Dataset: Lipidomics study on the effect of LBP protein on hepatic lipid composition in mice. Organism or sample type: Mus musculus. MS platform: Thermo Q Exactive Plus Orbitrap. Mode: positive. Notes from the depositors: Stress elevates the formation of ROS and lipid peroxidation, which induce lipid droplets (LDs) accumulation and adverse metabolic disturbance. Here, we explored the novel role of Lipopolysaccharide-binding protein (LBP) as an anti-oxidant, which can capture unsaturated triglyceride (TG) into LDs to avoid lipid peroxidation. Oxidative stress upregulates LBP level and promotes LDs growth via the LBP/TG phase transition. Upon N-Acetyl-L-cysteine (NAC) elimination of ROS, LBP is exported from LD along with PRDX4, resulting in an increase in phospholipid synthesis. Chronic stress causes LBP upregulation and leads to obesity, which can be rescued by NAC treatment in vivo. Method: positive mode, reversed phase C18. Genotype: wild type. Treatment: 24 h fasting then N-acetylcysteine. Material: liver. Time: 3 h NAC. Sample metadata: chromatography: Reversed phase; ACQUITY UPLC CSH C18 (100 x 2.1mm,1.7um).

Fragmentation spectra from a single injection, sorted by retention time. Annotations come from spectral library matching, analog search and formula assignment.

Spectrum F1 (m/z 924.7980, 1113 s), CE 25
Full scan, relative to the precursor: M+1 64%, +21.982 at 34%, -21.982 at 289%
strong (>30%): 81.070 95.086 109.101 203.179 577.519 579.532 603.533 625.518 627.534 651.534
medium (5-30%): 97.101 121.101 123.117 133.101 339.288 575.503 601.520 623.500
Peaks explained: 627.534 C41H71O4+, 625.518 C41H69O4+, 603.533 C39H71O4+, 95.086 C7H11+. Composition C59H106NO6+; not identified further. (p = 0.98)

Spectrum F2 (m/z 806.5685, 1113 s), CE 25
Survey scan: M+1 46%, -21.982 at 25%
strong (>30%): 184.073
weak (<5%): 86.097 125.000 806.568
Fragments: 184.073 C5H15NO4P+, 86.097 C5H12N+. Lipid PC 38:6 (C46H80NO8P, [M+H]+); chains and positions are not fixed. (p = 0.96)

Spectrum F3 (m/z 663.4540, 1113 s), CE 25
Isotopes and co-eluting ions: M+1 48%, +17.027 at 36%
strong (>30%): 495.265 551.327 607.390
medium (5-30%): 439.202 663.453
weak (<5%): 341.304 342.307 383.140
Peaks explained: 607.390 C38H56O4P+, 551.327 C34H48O4P+, 495.265 C30H40O4P+. Putatively Tris(2,4-di-tert-butylphenyl)phosphate (C42H63O4P, [M+H]+): CC(C)(C)c1ccc(OP(=O)(Oc2ccc(C(C)(C)C)cc2C(C)(C)C)Oc2ccc(C(C)(C)C)cc2C(C)(C)C)c(C(C)(C)C)c1. Class: Organic acids and derivatives / Organic phosphoric acids and derivatives.

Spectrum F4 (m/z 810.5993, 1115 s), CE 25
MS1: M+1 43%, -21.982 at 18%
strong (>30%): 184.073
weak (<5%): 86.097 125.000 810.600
Main product ions: 184.073 C5H15NO4P+, 86.097 C5H12N+. Likely formula C46H84NO8P ([M+H]+, ion C46H85NO8P+). Likely class: Glycerophospholipids. (p = 1.00)

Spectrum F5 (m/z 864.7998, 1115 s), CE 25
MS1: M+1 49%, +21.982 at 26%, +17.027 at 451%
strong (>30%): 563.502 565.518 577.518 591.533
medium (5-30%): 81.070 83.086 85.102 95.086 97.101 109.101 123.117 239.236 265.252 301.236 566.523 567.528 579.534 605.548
Main product ions: 591.533 C38H71O4+, 579.534 C37H71O4+, 577.518 C37H69O4+, 565.518 C36H69O4+, 563.502 C36H67O4+, 95.086 C7H11+. [M+NH4]+ of TG 51:1, C54H102O6 (rule-based lipid annotation).

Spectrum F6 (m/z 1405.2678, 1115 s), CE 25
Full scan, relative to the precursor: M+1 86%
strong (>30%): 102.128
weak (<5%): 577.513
No confident match or formula.

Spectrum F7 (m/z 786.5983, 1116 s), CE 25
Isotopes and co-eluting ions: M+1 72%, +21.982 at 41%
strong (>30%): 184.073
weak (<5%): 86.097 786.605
Composition C44H85NO8P+; not identified further. Likely class: Glycerophospholipids. (p = 1.00)

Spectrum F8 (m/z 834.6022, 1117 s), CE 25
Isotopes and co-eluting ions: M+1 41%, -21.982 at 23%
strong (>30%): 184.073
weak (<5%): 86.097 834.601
Peaks explained: 184.073 C5H15NO4P+, 86.097 C5H12N+. [M+H]+ of PC 40:6, C48H84NO8P (rule-based lipid annotation).

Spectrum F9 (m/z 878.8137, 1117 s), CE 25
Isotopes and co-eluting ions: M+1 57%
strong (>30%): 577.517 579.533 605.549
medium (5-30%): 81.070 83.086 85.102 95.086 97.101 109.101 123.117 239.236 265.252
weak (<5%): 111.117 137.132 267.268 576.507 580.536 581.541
Assigned ions: 605.549 C39H73O4+, 579.533 C37H71O4+, 109.101 C8H13+, 95.086 C7H11+. triacylglycerol; TG 52:1; C55H104O6; [M+NH4]+. Sum composition; the individual chains are not resolved.

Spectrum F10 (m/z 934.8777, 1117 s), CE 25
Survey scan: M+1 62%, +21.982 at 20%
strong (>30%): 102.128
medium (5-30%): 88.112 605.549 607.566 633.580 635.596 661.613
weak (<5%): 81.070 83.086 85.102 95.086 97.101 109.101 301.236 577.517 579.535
Main product ions: 635.596 C41H79O4+, 633.580 C41H77O4+. Composition C59H116NO6+; not identified further. (p = 0.98)

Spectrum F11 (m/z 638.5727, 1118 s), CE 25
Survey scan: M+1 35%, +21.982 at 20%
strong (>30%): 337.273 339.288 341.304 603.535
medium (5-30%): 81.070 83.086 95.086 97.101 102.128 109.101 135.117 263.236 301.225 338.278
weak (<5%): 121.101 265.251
Fragment formulas: 603.535 C39H71O4+, 341.304 C21H41O3+, 339.288 C21H39O3+. Composition C39H76NO5+; not identified further. Likely class: Glycerolipids. (p = 1.00)

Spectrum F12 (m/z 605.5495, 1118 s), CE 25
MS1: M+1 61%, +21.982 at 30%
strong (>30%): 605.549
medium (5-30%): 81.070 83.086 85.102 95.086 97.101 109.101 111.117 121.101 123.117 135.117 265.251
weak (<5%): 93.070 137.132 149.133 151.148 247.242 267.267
Peaks explained: 109.101 C8H13+, 97.101 C7H13+, 95.086 C7H11+, 85.102 C6H13+, 83.086 C6H11+, 81.070 C6H9+. Composition C39H73O4+; not identified further. Likely class: Glycerolipids. (p = 1.00)

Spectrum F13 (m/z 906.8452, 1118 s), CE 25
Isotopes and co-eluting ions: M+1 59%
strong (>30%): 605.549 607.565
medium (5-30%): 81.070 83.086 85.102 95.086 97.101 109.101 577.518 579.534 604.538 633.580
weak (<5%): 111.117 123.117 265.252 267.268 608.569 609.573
Peaks explained: 633.580 C41H77O4+, 607.565 C39H75O4+, 605.549 C39H73O4+, 579.534 C37H71O4+, 577.518 C37H69O4+, 95.086 C7H11+. Lipid: TG 54:1 (C57H108O6, [M+NH4]+).

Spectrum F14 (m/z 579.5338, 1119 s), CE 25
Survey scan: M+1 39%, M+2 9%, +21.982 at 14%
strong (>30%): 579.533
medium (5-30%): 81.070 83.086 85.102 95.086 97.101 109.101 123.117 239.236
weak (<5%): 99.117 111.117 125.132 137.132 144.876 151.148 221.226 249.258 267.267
Fragment formulas: 109.101 C8H13+, 95.086 C7H11+, 85.102 C6H13+. Composition C37H71O4+; not identified further. Likely class: Glycerolipids. (p = 0.99)

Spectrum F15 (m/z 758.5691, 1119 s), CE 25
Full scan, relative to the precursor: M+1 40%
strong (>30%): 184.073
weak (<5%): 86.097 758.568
Lipid PC 34:2 (C42H80NO8P, [M+H]+); chains and positions are not fixed. (p = 0.99)

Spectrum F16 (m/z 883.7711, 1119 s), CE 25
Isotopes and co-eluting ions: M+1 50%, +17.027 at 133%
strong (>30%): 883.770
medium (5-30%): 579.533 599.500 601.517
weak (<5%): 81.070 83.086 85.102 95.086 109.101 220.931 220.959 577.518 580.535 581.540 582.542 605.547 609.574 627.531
Fragment formulas: 627.531 C39H72NaO4+, 605.547 C37H74NaO4+, 601.517 C37H70NaO4+, 599.500 C37H68NaO4+, 579.533 C35H72NaO4+, 95.086 C7H11+. Likely formula C55H104O6 ([M+Na]+, ion C55H104NaO6+). Likely class: Glycerolipids. (p = 0.98)

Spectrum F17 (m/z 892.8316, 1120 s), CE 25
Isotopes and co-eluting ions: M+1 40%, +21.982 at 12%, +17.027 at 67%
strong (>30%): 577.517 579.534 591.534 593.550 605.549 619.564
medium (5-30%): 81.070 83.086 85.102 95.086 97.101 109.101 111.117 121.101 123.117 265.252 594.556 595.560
Main product ions: 593.550 C38H73O4+, 591.534 C38H71O4+. Lipid: TG 53:1 (C56H106O6, [M+NH4]+). Sum composition; the individual chains are not resolved.

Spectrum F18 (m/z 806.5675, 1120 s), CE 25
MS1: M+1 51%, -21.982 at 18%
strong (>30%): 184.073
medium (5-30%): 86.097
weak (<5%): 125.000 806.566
Peaks explained: 184.073 C5H15NO4P+, 86.097 C5H12N+. Lipid PC 38:6 (C46H80NO8P, [M+H]+); chains and positions are not fixed. (p = 0.97)

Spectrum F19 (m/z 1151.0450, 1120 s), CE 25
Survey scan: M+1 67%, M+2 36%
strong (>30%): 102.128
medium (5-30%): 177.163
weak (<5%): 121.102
Unassigned.

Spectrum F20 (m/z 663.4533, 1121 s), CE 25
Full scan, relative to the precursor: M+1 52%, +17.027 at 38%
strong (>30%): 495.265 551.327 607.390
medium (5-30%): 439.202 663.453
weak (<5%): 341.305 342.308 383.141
The precursor loses C4H8 (butene) to 607.390. C42H63O4P, seen as [M+H]+. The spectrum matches Tris(2,4-di-tert-butylphenyl)phosphate, CC(C)(C)c1ccc(OP(=O)(Oc2ccc(C(C)(C)C)cc2C(C)(C)C)Oc2ccc(C(C)(C)C)cc2C(C)(C)C)c(C(C)(C)C)c1 (MSI level 2).

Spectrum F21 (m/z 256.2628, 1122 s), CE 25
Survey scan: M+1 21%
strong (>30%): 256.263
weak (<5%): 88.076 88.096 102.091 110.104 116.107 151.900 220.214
Main product ions: 116.107 C6H14NO+, 102.091 C5H12NO+, 88.076 C4H10NO+. Composition C16H34NO+; not identified further. May be an in-source fragment. (p = 1.00)

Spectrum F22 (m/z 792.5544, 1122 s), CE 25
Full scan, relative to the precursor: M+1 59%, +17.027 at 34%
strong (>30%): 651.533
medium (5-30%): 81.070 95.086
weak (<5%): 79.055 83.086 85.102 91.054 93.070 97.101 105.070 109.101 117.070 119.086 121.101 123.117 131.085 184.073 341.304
Fragment formulas: 341.304 C21H41O3+, 109.101 C8H13+, 95.086 C7H11+, 91.054 C7H7+, 81.070 C6H9+. Lipid: PE 40:6 (C45H78NO8P, [M+H]+).

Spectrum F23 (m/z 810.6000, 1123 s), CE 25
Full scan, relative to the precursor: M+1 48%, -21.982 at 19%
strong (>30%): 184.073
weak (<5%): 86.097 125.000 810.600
Likely formula C46H84NO8P ([M+H]+, ion C46H85NO8P+). Likely class: Glycerophospholipids. (p = 1.00)

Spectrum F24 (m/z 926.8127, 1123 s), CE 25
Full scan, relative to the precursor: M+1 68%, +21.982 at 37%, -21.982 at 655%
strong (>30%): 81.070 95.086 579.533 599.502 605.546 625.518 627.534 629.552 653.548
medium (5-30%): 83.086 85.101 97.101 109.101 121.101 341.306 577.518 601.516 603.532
Assigned ions: 653.548 C43H73O4+, 629.552 C41H73O4+, 625.518 C41H69O4+, 579.533 C37H71O4+. [M+NH4]+ of TG 56:5, C59H104O6 (rule-based lipid annotation).

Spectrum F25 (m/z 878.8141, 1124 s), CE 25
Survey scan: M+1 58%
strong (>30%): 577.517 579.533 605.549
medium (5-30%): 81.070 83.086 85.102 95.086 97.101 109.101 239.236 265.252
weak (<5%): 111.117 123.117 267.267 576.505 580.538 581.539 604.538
Main product ions: 605.549 C39H73O4+, 579.533 C37H71O4+, 95.086 C7H11+, 81.070 C6H9+. [M+NH4]+ of TG 52:1, C55H104O6 (rule-based lipid annotation). Sum composition; the individual chains are not resolved.

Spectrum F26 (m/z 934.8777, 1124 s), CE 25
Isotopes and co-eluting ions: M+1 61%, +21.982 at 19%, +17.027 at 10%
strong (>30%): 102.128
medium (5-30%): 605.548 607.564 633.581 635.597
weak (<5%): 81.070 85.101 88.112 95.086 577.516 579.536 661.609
Main product ions: 635.597 C41H79O4+, 633.581 C41H77O4+. Composition C59H116NO6+; not identified further. (p = 0.98)

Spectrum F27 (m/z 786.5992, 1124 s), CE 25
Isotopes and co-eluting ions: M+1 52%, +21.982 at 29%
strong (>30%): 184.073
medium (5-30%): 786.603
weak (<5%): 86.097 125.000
Composition C44H85NO8P+; not identified further. Likely class: Glycerophospholipids. (p = 1.00)

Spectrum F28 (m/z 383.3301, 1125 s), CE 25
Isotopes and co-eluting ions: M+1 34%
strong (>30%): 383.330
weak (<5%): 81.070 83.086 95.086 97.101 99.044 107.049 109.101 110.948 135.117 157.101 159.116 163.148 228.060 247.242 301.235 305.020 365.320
Fragments: 365.320 C27H41+, 247.242 C18H31+, 109.101 C8H13+, 81.070 C6H9+. Composition C27H43O+; not identified further. Likely class: Steroids and steroid derivatives. (p = 1.00)

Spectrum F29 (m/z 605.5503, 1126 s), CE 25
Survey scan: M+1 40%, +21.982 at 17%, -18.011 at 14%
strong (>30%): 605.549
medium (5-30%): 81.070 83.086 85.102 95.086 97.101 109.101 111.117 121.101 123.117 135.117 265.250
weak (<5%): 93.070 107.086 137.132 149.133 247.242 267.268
Assigned ions: 109.101 C8H13+, 97.101 C7H13+, 95.086 C7H11+, 81.070 C6H9+. Composition C39H73O4+; not identified further. Likely class: Glycerolipids. (p = 1.00)
